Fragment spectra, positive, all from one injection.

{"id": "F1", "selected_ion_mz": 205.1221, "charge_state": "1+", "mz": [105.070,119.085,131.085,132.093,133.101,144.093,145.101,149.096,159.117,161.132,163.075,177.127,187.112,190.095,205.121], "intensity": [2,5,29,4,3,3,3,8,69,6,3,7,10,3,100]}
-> The ion is C13H17O2+. tR 15.7 min.

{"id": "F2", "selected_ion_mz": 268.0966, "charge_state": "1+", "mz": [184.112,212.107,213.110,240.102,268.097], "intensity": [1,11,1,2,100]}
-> The ion is C16H14NO3+. tR 15.7 min.
Structure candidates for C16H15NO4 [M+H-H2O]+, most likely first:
  Coumarin 343, O=C(O)c1cc2cc3c4c(c2oc1=O)CCCN4CCC3, p=30%
  something else, p=70%

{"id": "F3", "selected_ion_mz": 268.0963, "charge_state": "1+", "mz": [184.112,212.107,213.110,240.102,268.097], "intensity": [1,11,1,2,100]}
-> The ion is C16H14NO3+. tR 15.7 min.
Structure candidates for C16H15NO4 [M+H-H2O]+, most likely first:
  Coumarin 343, O=C(O)c1cc2cc3c4c(c2oc1=O)CCCN4CCC3, p=30%
  something else, p=70%

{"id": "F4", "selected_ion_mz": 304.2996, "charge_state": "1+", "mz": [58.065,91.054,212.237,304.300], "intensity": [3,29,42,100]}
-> The ion is C21H38N+. Likely class: Benzene and substituted derivatives. tR 15.8 min.

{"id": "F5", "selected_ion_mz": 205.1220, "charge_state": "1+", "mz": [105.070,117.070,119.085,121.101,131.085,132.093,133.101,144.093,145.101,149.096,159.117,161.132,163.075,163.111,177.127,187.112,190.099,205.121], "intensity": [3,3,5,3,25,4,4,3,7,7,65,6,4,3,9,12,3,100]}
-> The ion is C13H17O2+. tR 15.8 min.

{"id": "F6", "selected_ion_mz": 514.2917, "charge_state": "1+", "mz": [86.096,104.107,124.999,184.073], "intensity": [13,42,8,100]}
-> [M+H]+ of LPC 18:5, C26H44NO7P (rule-based lipid annotation). tR 15.9 min.

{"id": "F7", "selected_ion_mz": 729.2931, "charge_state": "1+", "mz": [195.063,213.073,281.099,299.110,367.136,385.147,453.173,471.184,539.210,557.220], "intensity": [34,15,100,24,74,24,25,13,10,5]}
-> Ion C32H50NaO17+, likely [M+Na]+ of C32H50O17; structure open. tR 15.9 min.
Structure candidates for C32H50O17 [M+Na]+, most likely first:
  CC(O)CC(=O)OC(C)CC(=O)OC(C)CC(=O)OC(C)CC(=O)OC(C)CC(=O)OC(C)CC(=O)OC(C)CC(=O)OC(C)CC(=O)O (in silico), p=23%
  something else, p=77%

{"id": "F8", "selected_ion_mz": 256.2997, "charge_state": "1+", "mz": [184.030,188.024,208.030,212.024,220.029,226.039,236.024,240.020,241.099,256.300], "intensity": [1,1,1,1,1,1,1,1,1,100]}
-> No confident match or formula. tR 16.2 min.

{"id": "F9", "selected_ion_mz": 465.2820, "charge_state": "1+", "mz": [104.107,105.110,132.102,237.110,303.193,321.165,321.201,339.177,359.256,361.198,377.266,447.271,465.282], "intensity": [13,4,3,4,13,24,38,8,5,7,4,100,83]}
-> Ion C24H42NaO7+, likely [M+Na]+ of C24H42O7; structure open. tR 16.2 min.

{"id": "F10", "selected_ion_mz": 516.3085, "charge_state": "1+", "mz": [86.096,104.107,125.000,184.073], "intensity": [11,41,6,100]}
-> Level 3: LPC 18:4 | C26H46NO7P | [M+H]+. tR 16.3 min.

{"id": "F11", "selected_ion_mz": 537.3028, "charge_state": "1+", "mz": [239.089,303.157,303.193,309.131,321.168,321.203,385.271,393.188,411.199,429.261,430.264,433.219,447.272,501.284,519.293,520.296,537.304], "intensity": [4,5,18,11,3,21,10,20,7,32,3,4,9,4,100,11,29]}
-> Ion C27H46NaO9+, likely [M+Na]+ of C27H46O9; structure open. tR 16.4 min.

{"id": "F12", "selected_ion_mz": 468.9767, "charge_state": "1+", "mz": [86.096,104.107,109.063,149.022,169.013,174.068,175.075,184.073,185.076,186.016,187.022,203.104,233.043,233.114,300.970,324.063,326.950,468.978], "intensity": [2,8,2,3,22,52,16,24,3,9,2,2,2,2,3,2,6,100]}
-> No annotation. tR 16.5 min.

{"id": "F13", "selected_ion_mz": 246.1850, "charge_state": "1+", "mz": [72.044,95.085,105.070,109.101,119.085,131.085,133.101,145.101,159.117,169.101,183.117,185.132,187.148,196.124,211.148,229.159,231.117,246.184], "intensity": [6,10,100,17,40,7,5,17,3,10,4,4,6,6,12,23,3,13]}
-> The ion is C16H24NO+. tR 16.6 min.

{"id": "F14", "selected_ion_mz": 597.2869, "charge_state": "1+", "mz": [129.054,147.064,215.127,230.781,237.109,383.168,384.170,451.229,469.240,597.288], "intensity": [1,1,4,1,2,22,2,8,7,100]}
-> Ion C28H46NaO12+, likely [M+Na]+ of C28H46O12; structure open. tR 16.6 min.
Structure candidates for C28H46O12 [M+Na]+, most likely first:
  CC(C)(COC(=O)CCCCC(=O)O)COC(=O)CCCCC(=O)OCC(C)(C)COC(=O)CCCCC(=O)O (in silico), p=14%
  CCC(COC(=O)CCCCC(=O)O)COC(=O)CCCCC(=O)OCC(CC)COC(=O)CCCCC(=O)O (in silico), p=4%
  something else, p=82%

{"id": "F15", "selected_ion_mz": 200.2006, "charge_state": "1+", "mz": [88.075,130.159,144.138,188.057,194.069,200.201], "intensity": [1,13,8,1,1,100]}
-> Ion C12H26NO+, likely [M+H]+ of C12H25NO; structure open. tR 16.9 min.
Structure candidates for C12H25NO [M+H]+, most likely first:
  N,N-dibutylbutanamide, CCCCN(CCCC)C(=O)CCC, p=28%
  N,N-dibutyl-2-methylpropanamide, CCCCN(CCCC)C(=O)C(C)C, p=14%
  something else, p=58%

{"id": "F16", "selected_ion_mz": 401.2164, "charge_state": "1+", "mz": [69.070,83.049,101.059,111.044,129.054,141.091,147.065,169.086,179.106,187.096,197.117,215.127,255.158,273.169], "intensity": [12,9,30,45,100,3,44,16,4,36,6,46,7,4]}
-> Ion C20H33O8+, likely [M+H]+ of C20H32O8; structure open. tR 17.0 min.

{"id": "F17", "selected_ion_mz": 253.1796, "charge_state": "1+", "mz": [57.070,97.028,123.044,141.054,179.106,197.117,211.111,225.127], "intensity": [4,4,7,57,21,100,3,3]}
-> Ion C15H25O3+, likely [M+H]+ of C15H24O3; structure open. tR 17.0 min.

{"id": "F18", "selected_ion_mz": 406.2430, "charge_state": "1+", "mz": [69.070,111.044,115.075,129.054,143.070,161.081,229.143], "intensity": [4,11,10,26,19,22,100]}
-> Ion C19H36NO8+, likely [M+NH4]+ of C19H32O8; structure open. tR 17.1 min.
Structure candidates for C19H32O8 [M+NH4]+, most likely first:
  COC(=O)CCCCC(=O)OCC(C)(C)COC(=O)CCCCC(=O)OC (in silico), p=12%
  something else, p=88%

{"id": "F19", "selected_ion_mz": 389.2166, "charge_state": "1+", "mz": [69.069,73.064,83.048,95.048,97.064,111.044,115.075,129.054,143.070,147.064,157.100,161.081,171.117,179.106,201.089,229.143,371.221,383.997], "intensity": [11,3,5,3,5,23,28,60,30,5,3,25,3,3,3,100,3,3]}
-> Ion C19H33O8+, likely [M+H]+ of C19H32O8; structure open. tR 17.1 min.

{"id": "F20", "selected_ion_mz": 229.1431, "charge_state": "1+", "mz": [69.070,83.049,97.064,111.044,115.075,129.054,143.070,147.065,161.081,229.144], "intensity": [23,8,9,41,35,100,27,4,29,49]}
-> The ion is C12H21O4+. tR 17.1 min.
Structure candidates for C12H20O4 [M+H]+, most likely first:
  1,7-dioxacyclotetradecane-8,14-dione, O=C1CCCCCC(=O)OCCCCCO1, p=8%
  C=CCCCOC(=O)CCCCCC(=O)O (in silico), p=4%
  something else, p=88%

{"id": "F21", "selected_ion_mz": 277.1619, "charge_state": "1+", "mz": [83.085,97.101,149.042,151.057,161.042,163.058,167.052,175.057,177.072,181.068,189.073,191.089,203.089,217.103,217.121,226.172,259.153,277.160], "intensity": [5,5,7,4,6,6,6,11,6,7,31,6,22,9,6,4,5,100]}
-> The ion is C17H25OS+. tR 17.3 min.

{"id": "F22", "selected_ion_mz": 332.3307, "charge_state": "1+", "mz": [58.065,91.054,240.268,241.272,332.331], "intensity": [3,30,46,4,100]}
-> Benzyl-dimethyl-tetradecylammonium, CCCCCCCCCCCCCC[N+](C)(C)Cc1ccccc1 or a close isomer (C23H42N, [M]+). Likely class: Benzene and substituted derivatives. tR 17.4 min.
Structure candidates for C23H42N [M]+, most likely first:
  Benzyl-dimethyl-tetradecylammonium, CCCCCCCCCCCCCC[N+](C)(C)Cc1ccccc1, p=96%
  something else, p=4%

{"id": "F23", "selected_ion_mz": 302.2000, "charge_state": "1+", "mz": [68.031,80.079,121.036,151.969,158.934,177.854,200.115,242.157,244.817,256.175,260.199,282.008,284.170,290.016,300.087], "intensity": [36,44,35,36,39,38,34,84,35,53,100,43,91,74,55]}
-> Unknown. tR 17.4 min.

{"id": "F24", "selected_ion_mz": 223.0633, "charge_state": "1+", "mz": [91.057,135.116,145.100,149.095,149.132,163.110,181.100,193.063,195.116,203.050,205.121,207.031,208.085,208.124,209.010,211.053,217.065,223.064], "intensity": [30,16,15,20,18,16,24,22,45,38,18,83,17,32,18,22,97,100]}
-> No annotation. tR 17.4 min.

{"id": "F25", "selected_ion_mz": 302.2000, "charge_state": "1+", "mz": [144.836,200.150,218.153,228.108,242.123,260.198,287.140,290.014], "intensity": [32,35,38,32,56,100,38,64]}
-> Unknown. tR 17.4 min.

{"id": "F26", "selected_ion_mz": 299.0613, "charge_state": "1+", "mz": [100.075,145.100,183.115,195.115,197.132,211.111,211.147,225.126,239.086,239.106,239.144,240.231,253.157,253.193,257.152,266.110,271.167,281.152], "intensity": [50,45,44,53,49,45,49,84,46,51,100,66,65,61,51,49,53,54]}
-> Not annotated. tR 17.4 min.

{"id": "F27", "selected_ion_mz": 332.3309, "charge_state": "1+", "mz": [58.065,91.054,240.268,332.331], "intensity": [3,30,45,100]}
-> Benzyl-dimethyl-tetradecylammonium, CCCCCCCCCCCCCC[N+](C)(C)Cc1ccccc1 or a close isomer (C23H42N, [M]+). tR 17.5 min.
Structure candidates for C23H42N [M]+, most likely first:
  Benzyl-dimethyl-tetradecylammonium, CCCCCCCCCCCCCC[N+](C)(C)Cc1ccccc1, p=97%
  something else, p=3%

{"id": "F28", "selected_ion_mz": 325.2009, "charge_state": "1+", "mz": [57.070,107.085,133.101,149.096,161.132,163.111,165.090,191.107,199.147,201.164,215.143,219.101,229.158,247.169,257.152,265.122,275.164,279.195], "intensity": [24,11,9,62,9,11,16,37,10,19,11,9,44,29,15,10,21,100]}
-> The ion is C18H29O5+. tR 17.6 min.

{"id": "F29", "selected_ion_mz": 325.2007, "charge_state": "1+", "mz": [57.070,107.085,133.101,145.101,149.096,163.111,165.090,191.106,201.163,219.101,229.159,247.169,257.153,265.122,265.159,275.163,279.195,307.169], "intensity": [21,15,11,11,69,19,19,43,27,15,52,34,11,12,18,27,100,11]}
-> The ion is C18H29O5+. tR 17.6 min.

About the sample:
Source given for the study: environmental samples
MS platform: Q Exactive
Study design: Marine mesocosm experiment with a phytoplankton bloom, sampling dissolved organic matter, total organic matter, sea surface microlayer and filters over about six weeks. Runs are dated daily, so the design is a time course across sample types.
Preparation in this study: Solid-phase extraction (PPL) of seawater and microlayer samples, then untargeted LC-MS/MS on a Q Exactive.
Extract: solid-phase extraction (PPL)
Material: dissolved organic matter
Setting: seaspray mesocosm
Title: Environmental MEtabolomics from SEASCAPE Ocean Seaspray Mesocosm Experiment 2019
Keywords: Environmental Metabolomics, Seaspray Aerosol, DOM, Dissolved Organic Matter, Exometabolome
